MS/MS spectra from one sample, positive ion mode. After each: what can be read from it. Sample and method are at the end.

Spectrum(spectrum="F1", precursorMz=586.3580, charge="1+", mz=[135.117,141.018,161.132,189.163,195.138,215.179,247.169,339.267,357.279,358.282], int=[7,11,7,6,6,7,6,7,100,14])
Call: C30H52NO10+; most likely C30H48O10 as [M+NH4]+. No structure assigned. Class: Steroids and steroid derivatives. Retention time: 384 s.
Structure candidates for C30H48O10 [M+NH4]+, most likely first: CC(CCC(=O)O)C1CCC2C3C(O)CC4CC(OC5OC(C(=O)O)C(O)C(O)C5O)CCC4(C)C3CCC12C (14%) | chenodeoxycholoyl-24-O-(beta-glucuronate), CC(CCC(=O)OC1OC(C(=O)O)C(O)C(O)C1O)C1CCC2C3C(O)CC4CC(O)CCC4(C)C3CCC12C (11%) | hyodeoxycholate 6-O-(beta-glucuronate), CC(CCC(=O)O)C1CCC2C3CC(OC4OC(C(=O)O)C(O)C(O)C4O)C4CC(O)CCC4(C)C3CCC12C (6%) | deoxycholic acid 3-glucuronide, CC(CCC(=O)O)C1CCC2C3CCC4CC(OC5OC(C(=O)O)C(O)C(O)C5O)CCC4(C)C3CC(O)C12C (5%) | other (64%)
Peak assignments: 357.279 = C24H37O2+ | 247.169 = C16H23O2+ | 215.179 = C16H23+ | 195.138 = C12H19O2+ | 189.163 = C14H21+ | 161.132 = C12H17+ | 141.018 = C6H5O4+ | 135.117 = C10H15+

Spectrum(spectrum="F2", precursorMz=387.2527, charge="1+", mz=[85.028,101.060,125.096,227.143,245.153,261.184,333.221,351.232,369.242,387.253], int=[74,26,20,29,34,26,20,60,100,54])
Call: The ion is C24H35O4+. Class: Steroids and steroid derivatives. Retention time: 384 s.
Peak assignments: 387.253 = C24H35O4+ (precursor) | 369.242 = C24H33O3+ loss of H2O | 351.232 = C24H31O2+ loss of 2 H2O | 333.221 = C24H29O+ loss of 3 H2O | 261.184 = C17H25O2+ | 245.153 = C16H21O2+ | 227.143 = C16H19O+ | 125.096 = C8H13O+ | 101.060 = C5H9O2+ | 85.028 = C4H5O2+

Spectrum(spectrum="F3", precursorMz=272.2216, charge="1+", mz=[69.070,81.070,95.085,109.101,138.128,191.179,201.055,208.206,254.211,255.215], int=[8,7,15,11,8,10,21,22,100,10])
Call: C15H30NO3+; most likely C15H29NO3 as [M+H]+. No structure assigned. Retention time: 389 s.
Structure candidates for C15H29NO3 [M+H]+, most likely first: 15-amino-15-oxopentadecanoic acid, NC(=O)CCCCCCCCCCCCCC(=O)O (in silico) (16%) | other (84%)
Peak assignments: 254.211 = C15H28NO2+ loss of H2O | 208.206 = C14H26N+ loss of CH2O2 + H2O | 191.179 = C14H23+ loss of CH7NO3 | 138.128 = C9H16N+ | 109.101 = C8H13+ | 95.085 = C7H11+ | 81.070 = C6H9+ | 69.070 = C5H9+

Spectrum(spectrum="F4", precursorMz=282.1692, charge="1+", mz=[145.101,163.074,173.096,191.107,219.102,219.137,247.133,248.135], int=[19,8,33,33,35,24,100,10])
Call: C15H24NO4+; most likely C15H20O4 as [M+NH4]+. No structure assigned. Retention time: 390 s.
Structure candidates for C15H20O4 [M+NH4]+, most likely first: 2-[4-(3-ethoxy-2-methyl-3-oxopropyl)phenyl]propanoic acid, CCOC(=O)C(C)Cc1ccc(C(C)C(=O)O)cc1 (23%) | other (77%)
Peak assignments: 247.133 = C15H19O3+ loss of H2O + NH3 | 219.137 = C14H19O2+ loss of CH5NO2 | 219.102 = C13H15O3+ loss of C2H9NO | 191.107 = C12H15O2+ loss of C3H9NO2 | 173.096 = C12H13O+ | 163.074 = C10H11O2+ | 145.101 = C11H13+

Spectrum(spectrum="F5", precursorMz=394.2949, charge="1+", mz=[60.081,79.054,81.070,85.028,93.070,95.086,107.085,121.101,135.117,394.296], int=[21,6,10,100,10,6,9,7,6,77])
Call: The ion is C23H40NO4+. Class: Fatty Acyls. Retention time: 403 s.
Peak assignments: 394.296 = C23H40NO4+ (precursor) | 135.117 = C10H15+ | 121.101 = C9H13+ | 107.085 = C8H11+ | 95.086 = C7H11+ | 93.070 = C7H9+ | 85.028 = C4H5O2+ | 81.070 = C6H9+ | 79.054 = C6H7+ | 60.081 = C3H10N+

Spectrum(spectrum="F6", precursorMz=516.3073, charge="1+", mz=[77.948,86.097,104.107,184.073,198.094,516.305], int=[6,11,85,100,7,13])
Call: Level 3: LPC 18:4 | C26H46NO7P | [M+H]+. Retention time: 411 s.
Peak assignments: 516.305 = C26H47NO7P+ (precursor) | 184.073 = C5H15NO4P+ | 104.107 = C5H14NO+ | 86.097 = C5H12N+

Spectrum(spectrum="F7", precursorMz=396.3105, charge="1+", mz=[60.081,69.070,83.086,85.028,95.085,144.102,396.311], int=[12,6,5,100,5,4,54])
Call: The ion is C23H42NO4+. Class: Fatty Acyls. Retention time: 412 s.
Peak assignments: 396.311 = C23H42NO4+ (precursor) | 144.102 = C7H14NO2+ | 95.085 = C7H11+ | 85.028 = C4H5O2+ | 83.086 = C6H11+ | 69.070 = C5H9+ | 60.081 = C3H10N+

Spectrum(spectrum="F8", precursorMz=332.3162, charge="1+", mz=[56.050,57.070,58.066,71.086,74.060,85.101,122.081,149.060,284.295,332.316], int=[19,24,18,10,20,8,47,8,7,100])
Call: The ion is C19H42NO3+. Class: Organonitrogen compounds. Retention time: 414 s.
Structure candidates for C19H42NO3 [M]+, most likely first: CCCCCCCCCCCCCCC[N+](O)(CCO)CCO (in silico) (15%) | other (85%)
Peak assignments: 332.316 = C19H42NO3+ (precursor) | 284.295 = C18H38NO+ loss of CH4O2 | 122.081 = C4H12NO3+ | 85.101 = C6H13+ | 74.060 = C3H8NO+ | 71.086 = C5H11+ | 58.066 = C3H8N+ | 57.070 = C4H9+ | 56.050 = C3H6N+

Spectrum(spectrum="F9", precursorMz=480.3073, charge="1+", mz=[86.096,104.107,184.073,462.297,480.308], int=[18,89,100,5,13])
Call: lysophosphatidylcholine; LPC 15:1; C23H46NO7P; [M+H]+. Retention time: 419 s.
Peak assignments: 480.308 = C23H47NO7P+ (precursor) | 462.297 = C23H45NO6P+ loss of H2O | 184.073 = C5H15NO4P+ | 104.107 = C5H14NO+ | 86.096 = C5H12N+

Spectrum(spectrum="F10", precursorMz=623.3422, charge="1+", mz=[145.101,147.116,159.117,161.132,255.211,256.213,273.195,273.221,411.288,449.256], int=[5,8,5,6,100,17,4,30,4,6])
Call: C33H51O11+; most likely C33H50O11 as [M+H]+. No structure assigned. Class: Steroids and steroid derivatives. Retention time: 421 s.
Structure candidates for C33H50O11 [M+H]+, most likely first: CC1C2C(CC3C4CCC5CC(OC6OC(C(=O)O)C(O)C(O)C6O)CCC5(C)C4CCC32C)OC12CCC(C(=O)O)CO2 (in silico) (14%) | other (86%)
Peak assignments: 411.288 = C27H39O3+ | 273.221 = C19H29O+ | 255.211 = C19H27+ | 161.132 = C12H17+ | 159.117 = C12H15+ | 147.116 = C11H15+ | 145.101 = C11H13+

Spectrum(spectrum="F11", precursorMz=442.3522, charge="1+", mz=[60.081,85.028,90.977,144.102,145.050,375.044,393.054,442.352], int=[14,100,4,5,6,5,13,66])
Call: CAR 18:1;O, C25H47NO5, [M+H]+; acylcarnitine by its class-specific fragments. Retention time: 425 s.
Peak assignments: 442.352 = C25H48NO5+ (precursor) | 145.050 = C6H9O4+ | 144.102 = C7H14NO2+ | 85.028 = C4H5O2+ | 60.081 = C3H10N+

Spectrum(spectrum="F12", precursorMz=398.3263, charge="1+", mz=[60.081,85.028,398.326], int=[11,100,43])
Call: CAR 16:1, C23H43NO4, [M+H]+; acylcarnitine by its class-specific fragments. The chain is known only by its carbons and double bonds. Retention time: 428 s.
Peak assignments: 398.326 = C23H44NO4+ (precursor) | 85.028 = C4H5O2+ | 60.081 = C3H10N+

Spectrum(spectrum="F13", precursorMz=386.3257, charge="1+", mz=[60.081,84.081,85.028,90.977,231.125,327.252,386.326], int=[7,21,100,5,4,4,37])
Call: Level 3: CAR 15:0 | C22H43NO4 | [M+H]+. Retention time: 432 s.
Peak assignments: 386.326 = C22H44NO4+ (precursor) | 327.252 = C19H35O4+ loss of C3H9N | 85.028 = C4H5O2+ | 84.081 = C5H10N+ | 60.081 = C3H10N+

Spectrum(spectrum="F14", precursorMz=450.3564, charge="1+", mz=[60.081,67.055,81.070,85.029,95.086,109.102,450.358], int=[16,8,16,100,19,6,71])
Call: The ion is C27H48NO4+. Class: Fatty Acyls. Retention time: 450 s.
Peak assignments: 450.358 = C27H48NO4+ (precursor) | 109.102 = C8H13+ | 95.086 = C7H11+ | 85.029 = C4H5O2+ | 81.070 = C6H9+ | 67.055 = C5H7+ | 60.081 = C3H10N+

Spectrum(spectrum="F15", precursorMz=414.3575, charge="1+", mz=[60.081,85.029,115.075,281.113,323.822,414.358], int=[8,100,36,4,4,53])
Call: The ion is C24H48NO4+. Class: Fatty Acyls. Retention time: 460 s.
Peak assignments: 414.358 = C24H48NO4+ (precursor) | 115.075 = C6H11O2+ | 85.029 = C4H5O2+ | 60.081 = C3H10N+

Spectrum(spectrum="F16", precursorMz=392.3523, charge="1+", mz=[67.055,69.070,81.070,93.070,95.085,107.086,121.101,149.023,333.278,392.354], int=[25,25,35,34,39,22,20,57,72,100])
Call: C25H46NO2+; most likely C25H46NO2 as [M]+. No structure assigned. Retention time: 465 s.
Peak assignments: 392.354 = C25H46NO2+ (precursor) | 333.278 = C22H37O2+ loss of C3H9N | 121.101 = C9H13+ | 107.086 = C8H11+ | 95.085 = C7H11+ | 93.070 = C7H9+ | 81.070 = C6H9+ | 69.070 = C5H9+ | 67.055 = C5H7+

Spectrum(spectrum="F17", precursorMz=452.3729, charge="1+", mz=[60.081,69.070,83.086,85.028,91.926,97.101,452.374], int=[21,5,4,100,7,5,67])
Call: The ion is C27H50NO4+. Class: Fatty Acyls. Retention time: 467 s.
Peak assignments: 452.374 = C27H50NO4+ (precursor) | 97.101 = C7H13+ | 85.028 = C4H5O2+ | 83.086 = C6H11+ | 69.070 = C5H9+ | 60.081 = C3H10N+

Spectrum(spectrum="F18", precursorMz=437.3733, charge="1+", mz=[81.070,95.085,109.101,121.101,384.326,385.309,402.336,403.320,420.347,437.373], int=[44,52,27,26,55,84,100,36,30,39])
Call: Level 4: C26H48N2O3 | [M+H]+. Retention time: 475 s.
Peak assignments: 437.373 = C26H49N2O3+ (precursor) | 420.347 = C26H46NO3+ loss of NH3 | 402.336 = C26H44NO2+ loss of H2O + NH3 | 384.326 = C26H42NO+ loss of 2 H2O + NH3 | 121.101 = C9H13+ | 109.101 = C8H13+ | 95.085 = C7H11+ | 81.070 = C6H9+

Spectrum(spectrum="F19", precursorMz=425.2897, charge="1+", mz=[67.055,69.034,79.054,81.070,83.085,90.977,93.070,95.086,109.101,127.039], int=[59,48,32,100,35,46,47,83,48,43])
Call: The ion is C24H41O6+. Retention time: 476 s.
Peak assignments: 127.039 = C6H7O3+ | 109.101 = C8H13+ | 95.086 = C7H11+ | 93.070 = C7H9+ | 83.085 = C6H11+ | 81.070 = C6H9+ | 79.054 = C6H7+ | 69.034 = C4H5O+ | 67.055 = C5H7+

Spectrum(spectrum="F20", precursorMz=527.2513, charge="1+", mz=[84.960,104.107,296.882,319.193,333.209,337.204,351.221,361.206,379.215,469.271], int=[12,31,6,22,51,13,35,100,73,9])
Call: Not annotated. Retention time: 476 s.

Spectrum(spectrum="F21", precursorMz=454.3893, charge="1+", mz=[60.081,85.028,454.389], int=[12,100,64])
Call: Lipid: CAR 20:1 (C27H51NO4, [M+H]+). Retention time: 484 s.
Peak assignments: 454.389 = C27H52NO4+ (precursor) | 85.028 = C4H5O2+ | 60.081 = C3H10N+

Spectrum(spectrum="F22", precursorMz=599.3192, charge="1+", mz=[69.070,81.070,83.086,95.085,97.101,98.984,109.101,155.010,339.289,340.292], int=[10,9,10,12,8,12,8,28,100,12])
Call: C27H52O12P+; most likely C27H51O12P as [M+H]+. No structure assigned. Class: Glycerophospholipids. Retention time: 485 s.
Peak assignments: 339.289 = C21H39O3+ | 155.010 = C3H8O5P+ | 109.101 = C8H13+ | 98.984 = H4O4P+ | 97.101 = C7H13+ | 95.085 = C7H11+ | 83.086 = C6H11+ | 81.070 = C6H9+ | 69.070 = C5H9+

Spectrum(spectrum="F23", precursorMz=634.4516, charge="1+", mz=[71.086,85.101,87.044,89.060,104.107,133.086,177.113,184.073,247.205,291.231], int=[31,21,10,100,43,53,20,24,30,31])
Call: The ion is C33H64NO10+. Retention time: 497 s.
Peak assignments: 291.231 = C19H31O2+ | 247.205 = C17H27O+ | 184.073 = C9H12O4+• | 177.113 = C8H17O4+ | 133.086 = C6H13O3+ | 89.060 = C4H9O2+ | 87.044 = C4H7O2+ | 85.101 = C6H13+ | 71.086 = C5H11+

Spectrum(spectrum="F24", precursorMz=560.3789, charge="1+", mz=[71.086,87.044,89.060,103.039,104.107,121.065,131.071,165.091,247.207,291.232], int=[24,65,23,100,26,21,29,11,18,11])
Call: The ion is C29H54NO9+. Retention time: 500 s.
Peak assignments: 291.232 = C19H31O2+ | 165.091 = C10H13O2+ | 131.071 = C6H11O3+ | 121.065 = C8H9O+ | 103.039 = C4H7O3+ | 89.060 = C4H9O2+ | 87.044 = C4H7O2+ | 71.086 = C5H11+

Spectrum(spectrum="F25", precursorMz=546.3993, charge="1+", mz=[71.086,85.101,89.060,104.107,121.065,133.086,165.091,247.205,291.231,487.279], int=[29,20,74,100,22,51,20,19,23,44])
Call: The ion is C29H56NO8+. Class: Phenol ethers. Retention time: 501 s.
Peak assignments: 291.231 = C19H31O2+ | 247.205 = C17H27O+ | 165.091 = C10H13O2+ | 121.065 = C8H9O+ | 85.101 = C6H13+ | 71.086 = C5H11+

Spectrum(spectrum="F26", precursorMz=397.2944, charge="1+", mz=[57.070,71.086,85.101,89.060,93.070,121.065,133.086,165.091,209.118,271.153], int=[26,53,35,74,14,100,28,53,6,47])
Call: The ion is C23H41O5+. Retention time: 503 s.
Peak assignments: 271.153 = C14H23O5+ | 209.118 = C12H17O3+ | 165.091 = C10H13O2+ | 121.065 = C8H9O+ | 93.070 = C7H9+ | 85.101 = C6H13+ | 71.086 = C5H11+ | 57.070 = C4H9+

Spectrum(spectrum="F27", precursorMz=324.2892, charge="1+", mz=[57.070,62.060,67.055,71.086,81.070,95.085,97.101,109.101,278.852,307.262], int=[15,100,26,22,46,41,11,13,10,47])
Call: NAE 18:2, C20H37NO2, [M+H]+; N-acylethanolamine by its class-specific fragments. The chain is known only by its carbons and double bonds. Retention time: 503 s.
Peak assignments: 109.101 = C8H13+ | 97.101 = C7H13+ | 95.085 = C7H11+ | 81.070 = C6H9+ | 71.086 = C5H11+ | 67.055 = C5H7+ | 62.060 = C2H8NO+ | 57.070 = C4H9+

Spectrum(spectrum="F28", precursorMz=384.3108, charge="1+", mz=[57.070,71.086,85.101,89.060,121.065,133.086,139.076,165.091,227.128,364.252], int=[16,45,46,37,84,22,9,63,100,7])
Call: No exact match. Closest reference: MG 18:3 ([M+NH4]+ 370.2952), shifted by +14.0157 (+CH2). (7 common, 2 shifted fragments) So [M+NH4]+ of C22H38O4. Likely change: one more CH2 (methylated form or homolog). The link is tentative. Retention time: 516 s.
Peak assignments: 227.128 = C12H19O4+ | 165.091 = C10H13O2+ | 139.076 = C8H11O2+ | 121.065 = C8H9O+ | 85.101 = C6H13+ | 71.086 = C5H11+ | 57.070 = C4H9+

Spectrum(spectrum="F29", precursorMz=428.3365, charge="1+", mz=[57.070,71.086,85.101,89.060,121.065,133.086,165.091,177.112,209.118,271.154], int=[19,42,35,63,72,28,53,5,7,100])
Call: The ion is C24H46NO5+. Retention time: 517 s.
Peak assignments: 271.154 = C14H23O5+ | 209.118 = C12H17O3+ | 165.091 = C10H13O2+ | 121.065 = C8H9O+ | 85.101 = C6H13+ | 71.086 = C5H11+ | 57.070 = C4H9+

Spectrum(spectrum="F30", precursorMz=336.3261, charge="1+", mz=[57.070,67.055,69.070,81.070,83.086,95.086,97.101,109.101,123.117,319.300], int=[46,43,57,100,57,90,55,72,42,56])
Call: The ion is C22H42NO+. Retention time: 519 s.
Peak assignments: 319.300 = C22H39O+ loss of NH3 | 123.117 = C9H15+ | 109.101 = C8H13+ | 97.101 = C7H13+ | 95.086 = C7H11+ | 83.086 = C6H11+ | 81.070 = C6H9+ | 69.070 = C5H9+ | 67.055 = C5H7+ | 57.070 = C4H9+

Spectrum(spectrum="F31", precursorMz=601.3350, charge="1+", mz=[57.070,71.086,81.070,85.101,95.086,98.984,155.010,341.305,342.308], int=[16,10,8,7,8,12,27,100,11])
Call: Lipid LPI 18:0 (C27H53O12P, [M+H]+); chains and positions are not fixed. Retention time: 524 s.
Peak assignments: 341.305 = C21H41O3+ | 155.010 = C3H8O5P+ | 98.984 = H4O4P+ | 95.086 = C7H11+ | 85.101 = C6H13+ | 81.070 = C6H9+ | 71.086 = C5H11+ | 57.070 = C4H9+

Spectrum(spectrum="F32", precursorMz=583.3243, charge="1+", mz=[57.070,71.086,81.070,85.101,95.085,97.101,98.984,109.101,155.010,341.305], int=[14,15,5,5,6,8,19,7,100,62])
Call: Lipid LPI 18:0 (C27H53O12P, [M+H-H2O]+); chains and positions are not fixed. Retention time: 525 s.
Peak assignments: 341.305 = C21H41O3+ | 155.010 = C3H8O5P+ | 109.101 = C8H13+ | 98.984 = H4O4P+ | 97.101 = C7H13+ | 95.085 = C7H11+ | 85.101 = C6H13+ | 81.070 = C6H9+ | 71.086 = C5H11+ | 57.070 = C4H9+

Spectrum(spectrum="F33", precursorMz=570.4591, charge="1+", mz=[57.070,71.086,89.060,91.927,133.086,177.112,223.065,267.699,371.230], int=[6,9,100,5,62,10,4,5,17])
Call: C29H64NO9+; most likely C29H60O9 as [M+NH4]+. No structure assigned. Class: Organooxygen compounds. Retention time: 526 s.
Structure candidates for C29H60O9 [M+NH4]+, most likely first: CCCCCCCCCCCC(C)OCCOCCOCCOCCOCCOCCOCCOCCO (26%) | CCCCCCCCCCCCCOCCOCCOCCOCCOCCOCCOCCOCCO (14%) | CCCCCCCCCCC(CC)OCCOCCOCCOCCOCCOCCOCCOCCO (in silico) (4%) | CCCCCCC(CCCCCC)OCCOCCOCCOCCOCCOCCOCCOCCO (in silico) (3%) | other (53%)
Peak assignments: 177.112 = C8H17O4+ | 133.086 = C6H13O3+ | 89.060 = C4H9O2+ | 71.086 = C5H11+ | 57.070 = C4H9+

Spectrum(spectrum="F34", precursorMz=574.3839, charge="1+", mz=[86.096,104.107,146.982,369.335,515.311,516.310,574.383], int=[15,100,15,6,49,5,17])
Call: C28H58NNaO7P+; most likely C28H58NO7P as [M+Na]+. No structure assigned. Class: Glycerophospholipids. Retention time: 530 s.
Peak assignments: 574.383 = C28H58NNaO7P+ (precursor) | 515.311 = C25H49NaO7P+ loss of C3H9N | 369.335 = C23H45O3+ | 146.982 = C2H5NaO4P+ | 104.107 = C5H14NO+ | 86.096 = C5H12N+

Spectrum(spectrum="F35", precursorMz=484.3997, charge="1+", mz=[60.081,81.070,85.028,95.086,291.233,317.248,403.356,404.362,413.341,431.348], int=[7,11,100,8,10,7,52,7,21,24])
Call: Fragments are those of a acylcarnitine. Mass fits CAR 21:1;O, C28H53NO5, as [M+H]+. Retention time: 534 s.
Peak assignments: 413.341 = C28H45O2+ loss of H9NO3 | 403.356 = C27H47O2+ loss of CH7NO3 | 95.086 = C7H11+ | 85.028 = C4H5O2+ | 81.070 = C6H9+ | 60.081 = C3H10N+

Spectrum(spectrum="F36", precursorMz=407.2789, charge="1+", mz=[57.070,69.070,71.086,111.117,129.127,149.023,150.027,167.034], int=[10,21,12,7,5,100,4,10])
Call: C24H39O5+; most likely C24H38O5 as [M+H]+. No structure assigned. Class: Benzene and substituted derivatives. Retention time: 536 s.
Peak assignments: 167.034 = C8H7O4+ | 149.023 = C8H5O3+ | 129.127 = C8H17O+ | 111.117 = C8H15+ | 71.086 = C5H11+ | 69.070 = C5H9+ | 57.070 = C4H9+

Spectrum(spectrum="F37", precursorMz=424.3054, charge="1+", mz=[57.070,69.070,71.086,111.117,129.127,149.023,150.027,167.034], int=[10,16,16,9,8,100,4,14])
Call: C24H42NO5+; most likely C24H38O5 as [M+NH4]+. No structure assigned. Class: Benzene and substituted derivatives. Retention time: 536 s.
Peak assignments: 167.034 = C8H7O4+ | 149.023 = C8H5O3+ | 129.127 = C8H17O+ | 111.117 = C8H15+ | 71.086 = C5H11+ | 69.070 = C5H9+ | 57.070 = C4H9+

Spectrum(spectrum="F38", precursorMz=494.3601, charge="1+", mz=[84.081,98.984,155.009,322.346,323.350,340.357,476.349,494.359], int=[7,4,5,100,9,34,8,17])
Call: [M+H]+ of LPE O-20:1, C25H52NO6P; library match, given at the level the spectrum supports. Class: ether lysophosphatidylethanolamine. Retention time: 539 s.
Peak assignments: 494.359 = C25H53NO6P+ (precursor) | 340.357 = C22H46NO+ | 322.346 = C22H44N+ | 155.009 = C3H8O5P+ | 84.081 = C5H10N+

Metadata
Organism or sample type: Homo sapiens
MS platform: Q Exactive
Dose: dilution factor 1
Extract: 80% ethanol
Material: serum (NIST SRM 1950)
Method: Luna 1.6 um C18 Polar
Dataset: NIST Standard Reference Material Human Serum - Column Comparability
Keywords: GNPS, NIST, Serum, Chromatography
Accession: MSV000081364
